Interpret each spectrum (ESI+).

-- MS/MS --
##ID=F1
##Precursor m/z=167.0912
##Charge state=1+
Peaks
83.060 = 22 | 85.076 = 14 | 109.075 = 43 C6H9N2+ (loss of CH2N2O) | 110.083 = 14
111.091 = 15 | 112.086 = 11 | 124.086 = 45 C6H10N3+ (loss of HNCO) | 125.081 = 1000 C5H9N4+ (loss of C2H2O)
126.065 = 11 | 126.102 = 34 | 150.102 = 68 | 167.092 = 169 precursor
Ion C7H11N4O+, likely [M+H]+ of C7H10N4O; structure open. Likely class: Organonitrogen compounds. RT = 441 s.
Ranked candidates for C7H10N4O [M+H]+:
CC(=O)Nc1nc(C)nc(C)n1 (in silico), p=6%
CC(=O)Nc1nnc(C)c(C)n1 (in silico), p=5%
N-[6-(methylamino)pyrimidin-4-yl]acetamide, CNc1cc(NC(C)=O)ncn1, p=4%
none of these, p=85%

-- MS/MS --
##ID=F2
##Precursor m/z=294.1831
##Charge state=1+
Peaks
91.054 = 457 C7H7+ | 103.053 = 12 | 105.069 = 318 C8H9+ | 117.069 = 355 C9H9+
129.069 = 24 | 141.069 = 14 | 155.084 = 104 C12H11+ | 177.958 = 10
178.077 = 32 | 179.084 = 32 | 191.084 = 146 C15H11+ | 204.092 = 25
205.100 = 63 C16H13+ (loss of C4H11NO) | 208.982 = 24 | 218.108 = 60 | 226.892 = 18
231.115 = 11 | 233.131 = 1000 C18H17+ (loss of C2H7NO) | 252.972 = 45 | 289.159 = 11
294.183 = 422 precursor
Ion formula C20H24NO+; adduct and structure open. RT = 253 s

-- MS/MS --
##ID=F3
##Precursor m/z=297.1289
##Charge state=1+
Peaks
84.959 = 31 | 91.100 = 10 | 95.085 = 501 C7H11+ | 155.106 = 77 C9H15O2+
158.927 = 14 | 176.937 = 26 | 177.087 = 14 | 186.922 = 14
204.932 = 46 | 214.917 = 17 | 215.127 = 55 C11H19O4+ (loss of C2H3NaO2) | 222.942 = 34
232.927 = 183 | 237.108 = 300 C11H18NaO4+ (loss of C2H4O2) | 250.938 = 173 | 255.942 = 25
297.129 = 1000 precursor
Ion C13H22NaO6+, likely [M+Na]+ of C13H22O6; structure open. Likely class: Carboxylic acids and derivatives. RT = 302 s.
Ranked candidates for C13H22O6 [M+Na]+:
2,2-bis(acetyloxymethyl)pentyl acetate, CCCC(COC(C)=O)(COC(C)=O)COC(C)=O, p=14%
4,7-diacetyloxyheptyl acetate, CC(=O)OCCCC(CCCOC(C)=O)OC(C)=O, p=6%
(3,5-diacetyloxy-2,4-dimethylpentyl) acetate, CC(=O)OCC(C)C(OC(C)=O)C(C)COC(C)=O, p=6%
CCCCC(OC(C)=O)C(COC(C)=O)OC(C)=O (in silico), p=6%
none of these, p=68%

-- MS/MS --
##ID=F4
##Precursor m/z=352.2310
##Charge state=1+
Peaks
81.070 = 115 C6H9+ | 83.085 = 143 C6H11+ | 85.064 = 16 | 87.080 = 12
93.036 = 21 | 95.085 = 19 | 99.080 = 108 C6H11O+ | 103.038 = 158 C4H7O3+
111.116 = 18 | 113.095 = 31 | 123.116 = 229 C9H15+ | 125.132 = 37
141.126 = 14 | 143.142 = 19 | 153.126 = 20 | 155.142 = 621 C10H19O+
173.152 = 95 C10H21O2+ | 177.012 = 20 | 183.137 = 23 | 185.152 = 1000 C11H21O2+
203.163 = 56 C11H23O3+ | 215.163 = 75 C12H23O3+ | 335.293 = 12
Ion C16H34NO7+, likely [M+NH4]+ of C16H30O7; structure open. RT = 395 s

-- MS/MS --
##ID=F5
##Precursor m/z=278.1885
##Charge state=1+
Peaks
82.888 = 9 | 84.080 = 56 C5H10N+ | 91.054 = 221 C7H7+ | 105.069 = 159 C8H9+
117.069 = 182 C9H9+ | 129.069 = 13 C10H9+ | 129.999 = 9 | 155.084 = 54 C12H11+
178.076 = 31 | 179.083 = 18 | 191.084 = 98 C15H11+ (loss of C5H13N) | 193.100 = 18 C15H13+ (loss of C5H11N)
204.091 = 14 | 205.099 = 52 C16H13+ (loss of C4H11N) | 207.117 = 11 | 218.108 = 58 C17H14+•
226.923 = 9 | 233.131 = 318 C18H17+ (loss of C2H7N) | 278.189 = 1000 precursor
Ion formula C20H24N+; adduct and structure open. Likely class: Dibenzocycloheptenes. RT = 481 s

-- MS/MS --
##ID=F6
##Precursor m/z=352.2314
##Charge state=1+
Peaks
77.042 = 12 | 81.069 = 73 C6H9+ | 83.085 = 159 C6H11+ | 85.064 = 30
89.060 = 10 | 95.085 = 17 | 99.080 = 106 C6H11O+ | 103.038 = 188 C4H7O3+
111.116 = 12 | 112.025 = 11 | 113.095 = 39 | 116.143 = 11
123.116 = 243 C9H15+ | 125.132 = 48 C9H17+ | 141.126 = 23 | 143.142 = 17
153.126 = 14 | 155.142 = 614 C10H19O+ | 173.153 = 92 C10H21O2+ | 183.136 = 27
185.152 = 1000 C11H21O2+ | 203.163 = 83 C11H23O3+ | 206.099 = 11 | 215.164 = 76 C12H23O3+
335.276 = 16
Ion C16H34NO7+, likely [M+NH4]+ of C16H30O7; structure open. Likely class: Carboxylic acids and derivatives. RT = 364 s

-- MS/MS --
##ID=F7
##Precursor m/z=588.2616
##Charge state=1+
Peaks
84.080 = 20 | 91.054 = 101 C7H7+ | 105.069 = 74 C8H9+ | 117.069 = 77 C9H9+
155.084 = 22 | 191.084 = 35 | 205.100 = 18 | 218.107 = 18
233.131 = 186 C18H17+ | 278.189 = 1000 C20H24N+ | 311.079 = 18
The ion is best explained as C27H42NO13+. RT = 252 s

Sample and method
Mass spectrometer: Q Exactive
Sample: run type: pooled QC
Dataset: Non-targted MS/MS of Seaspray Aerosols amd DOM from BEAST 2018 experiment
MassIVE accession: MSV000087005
